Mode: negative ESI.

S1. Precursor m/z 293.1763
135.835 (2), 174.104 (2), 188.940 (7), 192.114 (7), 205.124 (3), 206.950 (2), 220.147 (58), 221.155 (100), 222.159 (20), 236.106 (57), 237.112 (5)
Composition C17H25O4-; not identified further. tR 5.5 min.
Peaks:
  m/z 236.106 C13H16O4-•
  m/z 221.155 C14H21O2- (loss of C3H4O2)
  m/z 220.147 C14H20O2-•

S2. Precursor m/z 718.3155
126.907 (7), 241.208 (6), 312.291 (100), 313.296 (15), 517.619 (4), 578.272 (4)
Formula only (level 4): C37H43F2N7O6, [M-H]-. tR 10.6 min.
Peaks:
  m/z 241.208 C14H26FN2-

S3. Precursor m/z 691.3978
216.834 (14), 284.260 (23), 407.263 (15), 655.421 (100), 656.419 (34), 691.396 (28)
C39H60ClO8-; most likely C39H60O8 as [M+Cl]-. No structure assigned. Class: Benzene and substituted derivatives. This ion alone may not settle the call. tR 9.2 min.
Peaks:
  m/z 691.396 C39H60ClO8- (precursor)
  m/z 655.421 C39H59O8- (loss of HCl)

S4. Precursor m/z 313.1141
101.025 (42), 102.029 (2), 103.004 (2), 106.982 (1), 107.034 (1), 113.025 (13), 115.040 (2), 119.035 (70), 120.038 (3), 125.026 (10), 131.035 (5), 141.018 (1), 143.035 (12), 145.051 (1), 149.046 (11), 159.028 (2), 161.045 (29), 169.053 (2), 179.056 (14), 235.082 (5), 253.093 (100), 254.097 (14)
C11H21O10-; most likely C9H18O8 as [M+CH3COO]-. No structure assigned. tR 0.4 min.
Chance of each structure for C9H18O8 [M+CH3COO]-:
  3-(2,3-dihydroxypropoxy)-6-(hydroxymethyl)oxane-2,4,5-triol, OCC(O)COC1C(O)OC(CO)C(O)C1O: 0.19
  OCC(O)COC1OC(CO)C(O)C(O)C1O: 0.12
  2-(alpha-galactosyl)glycerol, OCC(CO)OC1OC(CO)C(O)C(O)C1O: 0.09
  6-(2,3-dihydroxypropoxymethyl)oxane-2,3,4,5-tetrol, OCC(O)COCC1OC(O)C(O)C(O)C1O: 0.03
  none of these: 0.57
Peaks:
  m/z 253.093 C9H17O8- (loss of C2H4O2)
  m/z 235.082 C9H15O7- (loss of C2H6O3)
  m/z 179.056 C6H11O6-
  m/z 161.045 C6H9O5-
  m/z 149.046 C5H9O5-
  m/z 143.035 C6H7O4-
  m/z 131.035 C5H7O4-
  m/z 119.035 C4H7O4-
  m/z 113.025 C5H5O3-
  m/z 101.025 C4H5O3-

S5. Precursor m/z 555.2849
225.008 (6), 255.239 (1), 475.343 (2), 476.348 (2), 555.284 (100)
C25H47O11S-; most likely C25H48O11S as [M-H]-. No structure assigned. Class: Glycerolipids. tR 7.1 min.
Peaks:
  m/z 555.284 C25H47O11S- (precursor)
  m/z 225.008 C6H9O7S-

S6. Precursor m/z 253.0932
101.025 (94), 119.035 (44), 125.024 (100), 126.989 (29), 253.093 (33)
Composition C9H17O8-; not identified further. tR 0.5 min.
Chance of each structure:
  OCC(O)COC1OC(CO)C(O)C(O)C1O as [M-H]-: 0.31
  3-(2,3-dihydroxypropoxy)-6-(hydroxymethyl)oxane-2,4,5-triol, OCC(O)COC1C(O)OC(CO)C(O)C1O as [M-H]-: 0.14
  2-(alpha-galactosyl)glycerol, OCC(CO)OC1OC(CO)C(O)C(O)C1O as [M-H]-: 0.09
  3-ethoxy-6-(hydroxymethyl)oxane-2,4,5-triol, CCOC1C(O)OC(CO)C(O)C1O as [M+HCOO]-: 0.07
  1-O-glyceryl beta-galactofuranoside, OCC(O)COC1OC(C(O)CO)C(O)C1O as [M-H]-: 0.05
  none of these: 0.34
Peaks:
  m/z 253.093 C9H17O8- (precursor)
  m/z 126.989 CH3O7-
  m/z 125.024 C6H5O3-
  m/z 119.035 C4H7O4-
  m/z 101.025 C4H5O3-

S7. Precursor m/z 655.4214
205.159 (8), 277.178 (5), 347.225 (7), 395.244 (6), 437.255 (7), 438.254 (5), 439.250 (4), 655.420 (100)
C39H59O8-; most likely C39H60O8 as [M-H]-. No structure assigned. Class: Benzene and substituted derivatives. tR 9.2 min.
Chance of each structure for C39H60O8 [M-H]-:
  CC(C)(C)c1cc(CCC(=O)OCC(CO)(CO)COC(=O)CCc2cc(C(C)(C)C)c(O)c(C(C)(C)C)c2)cc(C(C)(C)C)c1O: 0.58
  none of these: 0.42
Peaks:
  m/z 655.420 C39H59O8- (precursor)
  m/z 439.250 C27H35O5-
  m/z 437.255 C24H37O7-
  m/z 395.244 C22H35O6-
  m/z 205.159 C14H21O-

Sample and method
Source: Asparagopsis taxiformis
Acquired on: Bruker timsTOF
Material: gametophyte thalli
Sampling year: 2023
Time: Summer
Run details: sample source: sample; month: 6
Project: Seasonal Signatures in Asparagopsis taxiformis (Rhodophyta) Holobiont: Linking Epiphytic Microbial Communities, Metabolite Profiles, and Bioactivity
